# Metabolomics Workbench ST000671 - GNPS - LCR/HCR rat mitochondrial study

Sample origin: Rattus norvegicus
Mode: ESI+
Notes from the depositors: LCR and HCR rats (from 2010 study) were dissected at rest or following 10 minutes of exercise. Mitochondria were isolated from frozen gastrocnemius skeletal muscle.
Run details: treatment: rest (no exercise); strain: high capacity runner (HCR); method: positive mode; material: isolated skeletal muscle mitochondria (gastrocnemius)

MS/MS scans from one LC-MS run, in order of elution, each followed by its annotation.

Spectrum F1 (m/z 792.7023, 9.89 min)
184.0733 5
495.4372 5 C31H59O4+
519.4415 14 C33H59O4+
521.4568 22 C33H61O4+
547.4642 10
549.4894 11 C35H65O4+
575.5007 6 C37H67O4+
577.5194 6 C37H69O4+
651.5329 100
792.7073 88 precursor
Level 3: TG 46:2 | C49H90O6 | [M+NH4]+.

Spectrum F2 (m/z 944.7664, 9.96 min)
313.2743 1 C19H37O3+
339.2868 1 C21H39O3+
597.4858 2 C39H65O4+
599.5007 13 C39H67O4+
599.5397 1 C40H71O3+
623.4995 5 C41H67O4+
625.5141 9 C41H69O4+
645.4736 2 C42H63NO4+•
647.4983 2 C43H67O4+
647.5238 1 C40H71O6+
649.5185 2 C43H69O4+
671.4980 2 C45H67O4+
875.7184 1
885.6650 2
886.6766 13
909.7469 1
927.7477 5
944.7646 100 precursor
triacylglycerol; TG 58:10; C61H98O6; [M+NH4]+. Only the total of carbons and double bonds is known.

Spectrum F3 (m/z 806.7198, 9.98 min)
184.0726 86
507.4398 5 C32H59O4+
509.4561 19 C32H61O4+
521.4622 4
533.4605 13
535.4722 23 C34H63O4+
547.4739 19
549.4988 8
561.4872 15 C36H65O4+
575.5029 9 C37H67O4+
721.4740 6
743.4511 4
806.7226 100 precursor
[M+NH4]+ of TG 47:2, C50H92O6 (rule-based lipid annotation).

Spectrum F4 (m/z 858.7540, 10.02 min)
81.0738 4
559.4556 6
561.4858 73 C36H65O4+
573.4944 13
585.4838 6 C38H65O4+
587.4796 4
587.4985 15
599.5005 18 C39H67O4+
599.5299 12
601.5264 13
763.4934 7
773.6672 14
775.5341 14
793.5578 9
799.5150 7
841.7335 11
858.7507 100 precursor
Level 3: TG 51:4 | C54H96O6 | [M+NH4]+. Sum composition; the individual chains are not resolved.

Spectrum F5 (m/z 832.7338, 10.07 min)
184.0706 8
530.5308 3 C36H68NO+
533.4485 5
535.4669 6
535.4884 3
537.4843 10 C34H65O4+
547.4788 7
549.4787 3
559.4514 5
559.4741 10
561.4863 12 C36H65O4+
573.4816 11
575.5034 19 C37H67O4+
577.5192 3 C37H69O4+
649.5089 6
773.5201 3
797.6975 3 C52H93O5+ (H2O + NH3 lost)
832.7349 100 precursor
The ion is best explained as C52H98NO6+.

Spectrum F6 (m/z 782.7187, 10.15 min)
184.0731 61
495.4369 7 C31H59O4+
509.4554 53 C32H61O4+
523.4716 39 C33H63O4+
537.4840 47 C34H65O4+
551.5010 8 C35H67O4+
565.5044 3
599.5034 3
723.4928 4
782.7232 100 precursor
Level 3: TG 45:0 | C48H92O6 | [M+NH4]+.

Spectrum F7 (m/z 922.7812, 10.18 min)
203.1775 1
287.2353 1 C20H31O+
295.2419 1 C22H31+
313.2553 2
337.2719 1 C21H37O3+
339.2870 1 C21H39O3+
575.5005 13 C37H67O4+
577.5140 2
601.5167 13 C39H69O4+
603.5305 1 C39H71O4+
623.5015 5 C41H67O4+
625.5179 14 C41H69O4+
649.5176 12 C43H69O4+
651.5317 1 C43H71O4+
887.7455 1 C59H99O5+ (H2O + NH3 lost)
905.7558 12 C59H101O6+ (NH3 lost)
919.8276 1
922.7830 100 precursor
Lipid: TG 56:7 (C59H100O6, [M+NH4]+).

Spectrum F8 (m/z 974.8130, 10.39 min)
74.0993 2
201.1678 1
311.2466 1
627.5313 2 C41H71O4+
629.5481 13 C41H73O4+
647.4869 1
651.5354 1 C43H71O4+
653.5112 1 C42H69O5+
653.5494 9 C43H73O4+
673.5067 3 C44H67NO4+•
675.5355 2 C45H71O4+
677.5693 1 C42H77O6+
880.7512 2 C60H98NO3+ (C3H10O3 lost)
905.7731 1
921.3075 2
957.7702 4
957.8063 3
974.8143 100 precursor
Ion C63H108NO6+, likely [M+NH4]+ of C63H104O6; structure open. Likely class: Glycerolipids.

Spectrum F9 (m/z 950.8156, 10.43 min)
295.2418 1 C22H31+
313.2542 1
341.2995 1
577.5125 2
601.5200 1
603.5308 14 C39H71O4+
605.5431 2
623.4991 1 C41H67O4+
625.5175 1 C41H69O4+
629.5440 1
631.5637 1 C41H75O4+
649.5195 9 C43H69O4+
651.5281 8
653.5424 8
677.5358 1 C44H71NO4+•
915.7704 1
933.7858 11 C61H105O6+ (NH3 lost)
950.8138 100 precursor
[M+NH4]+ of TG 58:7, C61H104O6 (rule-based lipid annotation). Only the total of carbons and double bonds is known.

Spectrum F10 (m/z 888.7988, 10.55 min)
563.5057 1
565.5204 2 C36H69O4+
573.4767 1
575.5027 5 C37H67O4+
577.5123 2
587.4960 3
589.5168 19 C38H69O4+
591.5331 17 C38H71O4+
593.5493 1 C38H73O4+
601.5197 13 C39H69O4+
603.5319 6 C39H71O4+
605.5452 1
615.5303 5 C40H71O4+
617.5511 1 C40H73O4+
830.7275 1
870.8612 2
871.7680 3 C56H103O6+ (NH3 lost)
888.7971 100 precursor
[M+NH4]+ of TG 53:3, C56H102O6 (rule-based lipid annotation).

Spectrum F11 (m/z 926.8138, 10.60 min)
203.1793 1 C15H23+
269.2264 1 C20H29+
287.2360 2 C20H31O+
313.2560 1
339.2892 1 C21H39O3+
341.3036 1 C21H41O3+
579.5349 6 C37H71O4+
605.5487 18 C39H73O4+
625.5182 12 C41H69O4+
627.5320 6 C41H71O4+
653.5485 5 C43H73O4+
891.7800 1 C59H103O5+ (H2O + NH3 lost)
909.7876 7 C59H105O6+ (NH3 lost)
923.8557 1
926.8148 100 precursor
Lipid: TG 56:5 (C59H104O6, [M+NH4]+). Only the total of carbons and double bonds is known.

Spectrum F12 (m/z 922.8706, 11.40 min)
509.4534 2 C32H61O4+
523.4686 5 C33H63O4+
537.4860 11 C34H65O4+
551.4960 2
607.5623 1 C39H75O4+
621.5768 2 C40H77O4+
635.5885 3
649.6112 24 C42H81O4+
663.6240 17 C43H83O4+
677.6439 14 C44H85O4+
691.6531 3
922.8771 100 precursor
Ion C58H116NO6+, likely [M+NH4]+ of C58H112O6; structure open. Likely class: Glycerolipids.

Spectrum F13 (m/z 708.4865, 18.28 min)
88.1119 3
133.0857 2 C6H13O3+
177.1129 3
259.2106 2
265.1640 1 C12H25O6+
277.2101 2
309.1891 2 C14H29O7+
321.2494 1
691.4592 14 C36H67O12+ (NH3 lost)
708.4867 100 precursor
Ion C36H70NO12+, likely [M+NH4]+ of C36H66O12; structure open.
Candidates for C36H66O12 [M+NH4]+, with the chance of each: CCCCCCCCc1ccc(OCCOCCOCCOCCOCCOCCOCCOCCOCCOCCOCCO)cc1 30% | Octoxynol-11, CC(C)(C)CC(C)(C)c1ccc(OCCOCCOCCOCCOCCOCCOCCOCCOCCOCCOCCO)cc1 30% | other 40%
